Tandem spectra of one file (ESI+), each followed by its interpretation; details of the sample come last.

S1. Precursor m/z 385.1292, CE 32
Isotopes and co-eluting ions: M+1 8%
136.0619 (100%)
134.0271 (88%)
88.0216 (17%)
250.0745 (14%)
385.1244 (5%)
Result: Level 2: S-adenosylhomocysteine | C14H20N6O5S | [M+H]+ | Nc1ncnc2c1ncn2C1OC(CSCCC(N)C(=O)O)C(O)C1O. RT 2.1 min.
Peak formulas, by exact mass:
  88.0216 C3H6NS+
  134.0271 C4H8NO2S+ (piece *SCCC(N)C(=O)O)
  136.0619 C5H6N5+ protonated adenine
  250.0745 C9H16NO5S+ (piece *C1OC(CSCCC(N)C(=O)O)C(O)C1O)

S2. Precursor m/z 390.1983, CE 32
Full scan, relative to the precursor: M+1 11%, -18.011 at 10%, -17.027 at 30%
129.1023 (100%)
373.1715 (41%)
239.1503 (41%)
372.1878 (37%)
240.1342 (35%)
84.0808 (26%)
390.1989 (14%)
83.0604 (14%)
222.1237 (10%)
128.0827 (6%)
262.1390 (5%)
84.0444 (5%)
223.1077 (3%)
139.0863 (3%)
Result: Likely formula C15H27N5O7 ([M+H]+, ion C15H28N5O7+). Estimated probability 1.00. RT 2.2 min.
Structure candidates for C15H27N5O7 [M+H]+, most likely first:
  0.48 Gln-Lys-Asp, NCCCCC(NC(=O)C(N)CCC(N)=O)C(=O)NC(CC(=O)O)C(=O)O
  0.52 not listed
Peak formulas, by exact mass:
  83.0604 C4H7N2+
  84.0444 C4H6NO+
  84.0808 C5H10N+
  128.0827 C5H10N3O+
  129.1023 C6H13N2O+
  222.1237 C11H16N3O2+ loss of C4H12N2O5
  239.1503 C11H19N4O2+ loss of C4H9NO5
  240.1342 C11H18N3O3+ loss of C4H10N2O4
  262.1390 C10H20N3O5+ loss of C5H8N2O2
  372.1878 C15H26N5O6+ loss of H2O
  373.1715 C15H25N4O7+ loss of NH3
  390.1989 precursor

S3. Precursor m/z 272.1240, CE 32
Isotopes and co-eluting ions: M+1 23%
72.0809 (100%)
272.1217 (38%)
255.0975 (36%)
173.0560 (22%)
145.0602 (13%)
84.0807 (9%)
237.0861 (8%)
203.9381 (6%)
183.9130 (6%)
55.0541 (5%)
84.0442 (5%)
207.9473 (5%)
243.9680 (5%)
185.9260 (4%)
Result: Ion formula C11H18N3O5+; adduct and structure open. Estimated probability 1.00. RT 2.3 min.
Peak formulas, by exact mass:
  55.0541 C4H7+
  72.0809 C4H10N+
  84.0442 C4H6NO+ loss of C7H12N2O4
  84.0807 C5H10N+ loss of C6H8N2O5
  145.0602 C5H9N2O3+ loss of C6H9NO2
  173.0560 C6H9N2O4+ loss of C5H9NO
  255.0975 C11H15N2O5+ loss of NH3
  272.1217 precursor

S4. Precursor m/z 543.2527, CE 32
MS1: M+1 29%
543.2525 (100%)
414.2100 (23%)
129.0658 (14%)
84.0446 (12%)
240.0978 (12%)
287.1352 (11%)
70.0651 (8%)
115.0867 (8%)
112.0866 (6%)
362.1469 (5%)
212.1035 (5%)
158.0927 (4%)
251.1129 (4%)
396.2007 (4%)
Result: Likely formula C21H34N8O9 ([M+H]+, ion C21H35N8O9+). Estimated probability 0.99. RT 2.3 min.
Structure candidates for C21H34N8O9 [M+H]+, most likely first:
  0.22 N=C(N)NCCCC(NC(=O)C(CCC(N)=O)NC(=O)C1CCC(=O)N1)C(=O)NC(CCC(=O)O)C(=O)O (in silico)
  0.78 not listed
Peak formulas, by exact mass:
  70.0651 C4H8N+
  84.0446 C4H6NO+
  112.0866 C5H10N3+
  115.0867 C5H11N2O+
  129.0658 C5H9N2O2+
  158.0927 C6H12N3O2+
  212.1035 C9H14N3O3+
  240.0978 C10H14N3O4+
  251.1129 C10H19O7+
  287.1352 C11H19N4O5+
  362.1469 C16H20N5O5+ loss of C5H15N3O4
  414.2100 C16H28N7O6+ loss of C5H7NO3
  543.2525 precursor

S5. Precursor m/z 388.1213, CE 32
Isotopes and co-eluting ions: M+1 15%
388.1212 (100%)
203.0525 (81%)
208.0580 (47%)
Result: Likely formula C14H23NO10 ([M+Na]+, ion C14H23NNaO10+). Class: Organooxygen compounds. Estimated probability 0.95. RT 2.2 min.
Peak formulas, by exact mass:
  203.0525 C6H12NaO6+ loss of C8H11NO4
  208.0580 C8H11NNaO4+ loss of C6H12O6
  388.1212 precursor

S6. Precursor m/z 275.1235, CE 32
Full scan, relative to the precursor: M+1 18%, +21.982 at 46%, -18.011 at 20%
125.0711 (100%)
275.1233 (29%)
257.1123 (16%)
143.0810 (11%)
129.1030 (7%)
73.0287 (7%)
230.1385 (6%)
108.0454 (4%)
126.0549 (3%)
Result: Likely formula C11H18N2O6 ([M+H]+, ion C11H19N2O6+). Estimated probability 0.97. RT 2.2 min.
Peak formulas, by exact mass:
  73.0287 C3H5O2+
  108.0454 C6H6NO+ loss of C5H13NO5
  125.0711 C6H9N2O+ loss of C5H10O5
  129.1030 C6H13N2O+ loss of C5H6O5
  143.0810 C6H11N2O2+ loss of C5H8O4
  275.1233 precursor

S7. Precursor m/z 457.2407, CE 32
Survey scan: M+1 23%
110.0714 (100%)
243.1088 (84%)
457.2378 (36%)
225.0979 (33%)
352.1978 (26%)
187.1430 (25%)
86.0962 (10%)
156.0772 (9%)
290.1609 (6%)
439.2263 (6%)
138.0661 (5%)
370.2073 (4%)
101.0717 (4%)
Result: Likely formula C19H32N6O7 ([M+H]+, ion C19H33N6O7+). Estimated probability 1.00. RT 2.1 min.
Structure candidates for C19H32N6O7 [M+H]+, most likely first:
  0.09 CCC(C)C(NC(=O)C(N)C(C)O)C(=O)NC(Cc1cnc[nH]1)C(=O)NC(CO)C(=O)O (in silico)
  0.05 CC(C)CC(NC(=O)C(N)C(C)O)C(=O)NC(Cc1cnc[nH]1)C(=O)NC(CO)C(=O)O (in silico)
  0.86 not listed
Peak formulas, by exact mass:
  86.0962 C5H12N+
  110.0714 C5H8N3+
  138.0661 C6H8N3O+
  156.0772 C6H10N3O2+
  243.1088 C9H15N4O4+
  352.1978 C16H26N5O4+ loss of C3H7NO3
  457.2378 precursor

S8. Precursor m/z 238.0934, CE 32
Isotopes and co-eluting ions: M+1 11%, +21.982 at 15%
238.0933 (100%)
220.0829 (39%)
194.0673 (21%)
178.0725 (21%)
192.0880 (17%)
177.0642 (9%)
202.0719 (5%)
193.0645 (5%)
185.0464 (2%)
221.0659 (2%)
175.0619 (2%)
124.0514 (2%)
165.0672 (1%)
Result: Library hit: Biopterin; C9H11N5O3; [M+H]+; CC(O)C(O)c1cnc2[nH]c(=N)nc(O)c2n1. RT 2.1 min.
Peak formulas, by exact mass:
  124.0514 C5H6N3O+ loss of C4H6N2O2
  175.0619 C8H7N4O+ loss of CH5NO2
  177.0642 C7H7N5O+•
  178.0725 C7H8N5O+ loss of C2H4O2
  185.0464 C9H5N4O+ loss of 2 H2O + NH3
  192.0880 C8H10N5O+ loss of CH2O2
  194.0673 C7H8N5O2+ loss of C2H4O
  202.0719 C9H8N5O+ loss of 2 H2O
  220.0829 C9H10N5O2+ loss of H2O
  238.0933 precursor

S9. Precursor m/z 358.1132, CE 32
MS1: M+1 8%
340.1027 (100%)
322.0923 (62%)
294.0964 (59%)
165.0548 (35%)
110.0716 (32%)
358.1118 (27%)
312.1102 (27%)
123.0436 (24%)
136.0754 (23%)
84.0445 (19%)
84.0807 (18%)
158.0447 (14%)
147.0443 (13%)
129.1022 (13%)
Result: Likely formula C15H19NO9 ([M+H]+, ion C15H20NO9+). Estimated probability 0.98. RT 2.1 min.
Peak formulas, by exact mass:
  84.0445 C4H6NO+
  84.0807 C5H10N+
  123.0436 C7H7O2+
  136.0754 C8H10NO+
  147.0443 C9H7O2+
  158.0447 C6H8NO4+
  165.0548 C9H9O3+ loss of C6H11NO6
  294.0964 C14H16NO6+ loss of CH2O2 + H2O
  322.0923 C15H16NO7+ loss of 2 H2O
  340.1027 C15H18NO8+ loss of H2O
  358.1118 precursor

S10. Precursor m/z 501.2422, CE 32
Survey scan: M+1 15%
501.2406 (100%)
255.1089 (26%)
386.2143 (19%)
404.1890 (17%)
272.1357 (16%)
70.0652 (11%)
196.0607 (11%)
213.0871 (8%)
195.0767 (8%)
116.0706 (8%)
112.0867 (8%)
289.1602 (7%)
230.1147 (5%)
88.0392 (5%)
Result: Likely formula C19H32N8O8 ([M+H]+, ion C19H33N8O8+). Class: Polypeptides. Estimated probability 1.00. RT 2.4 min.
Structure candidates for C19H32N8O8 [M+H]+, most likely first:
  0.21 N=C(N)NCCCC(NC(=O)C(N)CC(=O)O)C(=O)NC(CC(N)=O)C(=O)N1CCCC1C(=O)O (in silico)
  0.79 not listed
Peak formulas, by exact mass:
  70.0652 C4H8N+
  88.0392 C3H6NO2+
  112.0867 C5H10N3+
  116.0706 C5H10NO2+
  195.0767 C9H11N2O3+
  196.0607 C9H10NO4+
  213.0871 C9H13N2O4+
  255.1089 C10H15N4O4+
  272.1357 C10H18N5O4+
  386.2143 C15H28N7O5+ loss of C4H5NO3
  404.1890 C14H26N7O7+ loss of C5H7NO
  501.2406 precursor

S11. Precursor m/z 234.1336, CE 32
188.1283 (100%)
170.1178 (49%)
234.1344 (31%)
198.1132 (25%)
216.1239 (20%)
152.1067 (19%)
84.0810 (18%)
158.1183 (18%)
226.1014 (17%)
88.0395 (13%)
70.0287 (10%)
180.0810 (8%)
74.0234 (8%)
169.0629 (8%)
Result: Likely formula C10H19NO5 ([M+H]+, ion C10H20NO5+). Class: Carboxylic acids and derivatives. Estimated probability 0.98. RT 2.3 min.
Structure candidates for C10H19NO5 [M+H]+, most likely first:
  0.15 CC(C)CC(NC(C(=O)O)C(C)O)C(=O)O
  0.85 not listed
Peak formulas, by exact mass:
  70.0287 C3H4NO+ loss of C7H16O4
  74.0234 C2H4NO2+ loss of C8H16O3
  84.0810 C5H10N+ loss of C5H10O5
  88.0395 C3H6NO2+ loss of C7H14O3
  152.1067 C9H14NO+ loss of CH6O4
  158.1183 C8H16NO2+ loss of C2H4O3
  170.1178 C9H16NO2+ loss of CH2O2 + H2O
  188.1283 C9H18NO3+ loss of CH2O2
  198.1132 C10H16NO3+ loss of 2 H2O
  216.1239 C10H18NO4+ loss of H2O
  234.1344 precursor

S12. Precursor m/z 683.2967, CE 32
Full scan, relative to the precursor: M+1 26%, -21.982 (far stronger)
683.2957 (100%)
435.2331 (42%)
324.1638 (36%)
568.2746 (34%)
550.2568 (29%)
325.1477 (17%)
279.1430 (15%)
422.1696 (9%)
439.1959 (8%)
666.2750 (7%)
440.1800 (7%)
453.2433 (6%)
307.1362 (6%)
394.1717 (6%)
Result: Likely formula C26H44N8O12 ([M+Na]+, ion C26H44N8NaO12+). Class: Carboxylic acids and derivatives. Estimated probability 0.98. RT 2.2 min.
Peak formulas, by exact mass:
  440.1800 C21H27N3NaO6+
  568.2746 C24H38N7O9+ loss of C2H6NNaO3
  683.2957 precursor

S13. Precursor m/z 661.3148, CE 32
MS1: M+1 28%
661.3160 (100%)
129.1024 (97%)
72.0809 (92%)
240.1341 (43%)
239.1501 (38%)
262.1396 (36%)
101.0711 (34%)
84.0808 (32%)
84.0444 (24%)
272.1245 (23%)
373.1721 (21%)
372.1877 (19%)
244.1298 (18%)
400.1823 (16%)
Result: Likely formula C26H44N8O12 ([M+H]+, ion C26H45N8O12+). Class: Carboxylic acids and derivatives. Estimated probability 0.98. RT 2.2 min.
Structure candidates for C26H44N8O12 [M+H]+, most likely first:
  0.11 CC(C)C(NC(=O)CNC(=O)C(N)CC(=O)O)C(=O)NC(CCC(N)=O)C(=O)NC(CCCCN)C(=O)NC(CC(=O)O)C(=O)O (in silico)
  0.89 not listed
Peak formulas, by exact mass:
  72.0809 C4H10N+
  84.0444 C4H6NO+
  84.0808 C5H10N+
  101.0711 C4H9N2O+
  129.1024 C6H13N2O+
  239.1501 C11H19N4O2+
  240.1341 C11H18N3O3+
  262.1396 C10H20N3O5+
  272.1245 C11H18N3O5+
  661.3160 precursor

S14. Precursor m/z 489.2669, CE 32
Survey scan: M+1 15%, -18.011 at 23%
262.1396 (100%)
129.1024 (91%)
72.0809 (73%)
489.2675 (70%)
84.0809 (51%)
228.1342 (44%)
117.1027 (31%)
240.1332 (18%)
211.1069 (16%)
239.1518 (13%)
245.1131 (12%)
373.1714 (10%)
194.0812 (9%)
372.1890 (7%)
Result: Likely formula C20H36N6O8 ([M+H]+, ion C20H37N6O8+). Class: Carboxylic acids and derivatives. Estimated probability 1.00. RT 2.2 min.
Structure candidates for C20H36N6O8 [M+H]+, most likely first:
  0.17 CC(C)C(N)C(=O)NC(CCC(N)=O)C(=O)NC(CCCCN)C(=O)NC(CC(=O)O)C(=O)O (in silico)
  0.83 not listed
Peak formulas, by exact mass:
  72.0809 C4H10N+
  84.0809 C5H10N+
  117.1027 C5H13N2O+
  129.1024 C6H13N2O+
  194.0812 C10H12NO3+
  228.1342 C10H18N3O3+
  239.1518 C13H21NO3+•
  240.1332 C9H16N6O2+•
  245.1131 C10H17N2O5+
  262.1396 C10H20N3O5+
  373.1714 C15H25N4O7+ loss of C5H12N2O
  489.2675 precursor

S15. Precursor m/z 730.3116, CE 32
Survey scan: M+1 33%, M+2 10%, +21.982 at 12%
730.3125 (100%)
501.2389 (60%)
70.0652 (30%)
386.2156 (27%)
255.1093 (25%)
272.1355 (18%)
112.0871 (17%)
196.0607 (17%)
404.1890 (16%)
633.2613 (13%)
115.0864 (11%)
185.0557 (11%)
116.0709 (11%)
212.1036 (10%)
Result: Likely formula C27H43N11O13 ([M+H]+, ion C27H44N11O13+). Class: Peptidomimetics. Estimated probability 0.97. RT 2.4 min.
Structure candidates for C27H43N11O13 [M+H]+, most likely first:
  0.11 N=C(N)NCCCC(NC(=O)C(CC(=O)O)NC(=O)C(CC(=O)O)NC(=O)C(N)CC(N)=O)C(=O)NC(CC(N)=O)C(=O)N1CCCC1C(=O)O (in silico)
  0.89 not listed
Peak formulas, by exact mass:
  70.0652 C4H8N+
  112.0871 C5H10N3+
  115.0864 C5H11N2O+
  116.0709 C5H10NO2+
  185.0557 C7H9N2O4+
  196.0607 C9H10NO4+
  212.1036 C9H14N3O3+
  272.1355 C10H18N5O4+
  386.2156 C15H28N7O5+
  730.3125 precursor

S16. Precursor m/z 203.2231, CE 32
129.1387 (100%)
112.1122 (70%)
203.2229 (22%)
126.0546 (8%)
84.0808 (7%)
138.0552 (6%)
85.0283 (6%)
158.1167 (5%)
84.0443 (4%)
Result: Spermine, C10H26N4, [M+H]+, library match (level 2). SMILES NCCCNCCCCNCCCN. Class: Organic nitrogen compounds > Organonitrogen compounds. RT 2.1 min.
Peak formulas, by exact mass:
  84.0808 C5H10N+ loss of C5H17N3
  129.1387 C7H17N2+ (piece *CCCCNCCCN)
  203.2229 precursor

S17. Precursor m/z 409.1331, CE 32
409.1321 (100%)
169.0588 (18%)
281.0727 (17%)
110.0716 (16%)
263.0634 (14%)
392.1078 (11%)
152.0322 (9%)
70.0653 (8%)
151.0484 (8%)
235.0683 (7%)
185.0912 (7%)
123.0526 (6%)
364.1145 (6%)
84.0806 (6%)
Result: Likely formula C15H22N4O8 ([M+Na]+, ion C15H22N4NaO8+). Estimated probability 0.97. RT 2.3 min.
Structure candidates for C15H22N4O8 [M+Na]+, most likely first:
  0.19 NC(=O)CCC(NC(=O)C(CCC(=O)O)NC(=O)C1CCC(=O)N1)C(=O)O (in silico)
  0.81 not listed
Peak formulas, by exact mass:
  70.0653 C4H8N+
  84.0806 C5H10N+
  110.0716 C5H8N3+
  123.0526 C4H8N2NaO+
  151.0484 C5H8N2NaO2+
  152.0322 C5H7NNaO3+
  169.0588 C5H10N2NaO3+
  185.0912 C8H13N2O3+
  263.0634 C10H12N2NaO5+ loss of C5H10N2O3
  281.0727 C7H13N4O8+ loss of C8H9Na
  392.1078 C15H19N3NaO8+ loss of NH3
  409.1321 precursor

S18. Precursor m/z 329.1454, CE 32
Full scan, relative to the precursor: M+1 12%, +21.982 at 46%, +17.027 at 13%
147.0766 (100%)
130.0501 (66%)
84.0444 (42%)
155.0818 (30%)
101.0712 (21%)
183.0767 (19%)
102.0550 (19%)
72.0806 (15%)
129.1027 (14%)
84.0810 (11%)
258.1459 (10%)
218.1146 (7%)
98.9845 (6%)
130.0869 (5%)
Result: Ion formula C13H21N4O6+; adduct and structure open. Estimated probability 1.00. RT 2.1 min.
Structure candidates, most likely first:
  0.08 CC(NC(=O)C1CCC(=O)N1)C(=O)NC(CCC(N)=O)C(=O)O as [M+H]+ (in silico)
  0.07 Glu-Ala-Gln, CC(NC(=O)C(N)CCC(=O)O)C(=O)NC(CCC(N)=O)C(=O)O as [M+H-H2O]+
  0.85 not listed
Peak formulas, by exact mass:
  72.0806 C4H10N+
  84.0444 C4H6NO+
  84.0810 C5H10N+
  101.0712 C4H9N2O+
  102.0550 C4H8NO2+
  129.1027 C6H13N2O+
  130.0501 C5H8NO3+ loss of C8H13N3O3
  130.0869 C6H12NO2+ loss of C7H9N3O4
  147.0766 C5H11N2O3+ loss of C8H10N2O3
  155.0818 C7H11N2O2+ loss of C6H10N2O4
  183.0767 C8H11N2O3+ loss of C5H10N2O3
  258.1459 C11H20N3O4+ loss of C2HNO2

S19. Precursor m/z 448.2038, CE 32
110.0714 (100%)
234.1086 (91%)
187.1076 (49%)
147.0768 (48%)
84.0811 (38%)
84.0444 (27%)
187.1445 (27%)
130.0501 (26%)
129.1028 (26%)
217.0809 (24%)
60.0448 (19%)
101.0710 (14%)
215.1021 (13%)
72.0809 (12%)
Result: Likely formula C17H29N5O9 ([M+H]+, ion C17H30N5O9+). Class: Polypeptides. Estimated probability 0.98. RT 2.4 min.
Structure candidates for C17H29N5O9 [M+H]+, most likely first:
  0.15 CC(C)C(NC(=O)C(N)CC(=O)O)C(=O)NC(CO)C(=O)NC(CCC(N)=O)C(=O)O (in silico)
  0.85 not listed
Peak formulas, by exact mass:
  60.0448 C2H6NO+
  72.0809 C4H10N+
  84.0444 C4H6NO+
  84.0811 C5H10N+
  101.0710 C4H9N2O+
  110.0714 C5H8N3+
  129.1028 C6H13N2O+
  130.0501 C5H8NO3+
  147.0768 C5H11N2O3+
  187.1076 C8H15N2O3+
  187.1445 C9H19N2O2+
  215.1021 C9H15N2O4+
  217.0809 C6H11N5O4+•
  234.1086 C8H16N3O5+

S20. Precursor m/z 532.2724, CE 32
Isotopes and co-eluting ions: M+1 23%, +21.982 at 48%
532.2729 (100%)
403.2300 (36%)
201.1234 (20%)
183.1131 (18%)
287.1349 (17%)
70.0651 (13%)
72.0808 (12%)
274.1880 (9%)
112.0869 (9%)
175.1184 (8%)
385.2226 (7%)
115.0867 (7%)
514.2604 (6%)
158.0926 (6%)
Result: Likely formula C21H37N7O9 ([M+H]+, ion C21H38N7O9+). Estimated probability 1.00. RT 2.1 min.
Structure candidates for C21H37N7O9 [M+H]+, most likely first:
  0.11 CC(C)C(NC(=O)C(N)CCC(=O)O)C(=O)NC(CCCNC(=N)N)C(=O)NC(CCC(=O)O)C(=O)O (in silico)
  0.89 not listed
Peak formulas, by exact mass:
  70.0651 C4H8N+
  72.0808 C4H10N+
  112.0869 C5H10N3+
  115.0867 C5H11N2O+
  158.0926 C6H12N3O2+
  175.1184 C6H15N4O2+
  183.1131 C9H15N2O2+
  201.1234 C9H17N2O3+
  274.1880 C11H24N5O3+
  287.1349 C11H19N4O5+
  403.2300 C16H31N6O6+ loss of C5H7NO3
  514.2604 C21H36N7O8+ loss of H2O
  532.2729 precursor

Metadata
Organism: Homo sapiens
Instrument: Thermo Q Exactive HF-X Orbitrap
Material: seminal plasma
Clinical group: normal semen quality
Birth outcome: Not-live birth
Run details: chromatography: Reversed phase; Acquity UPLC HSS T3 C18 (100 x 2.1mm, 1.8um); seminal quality: NSQ
Project: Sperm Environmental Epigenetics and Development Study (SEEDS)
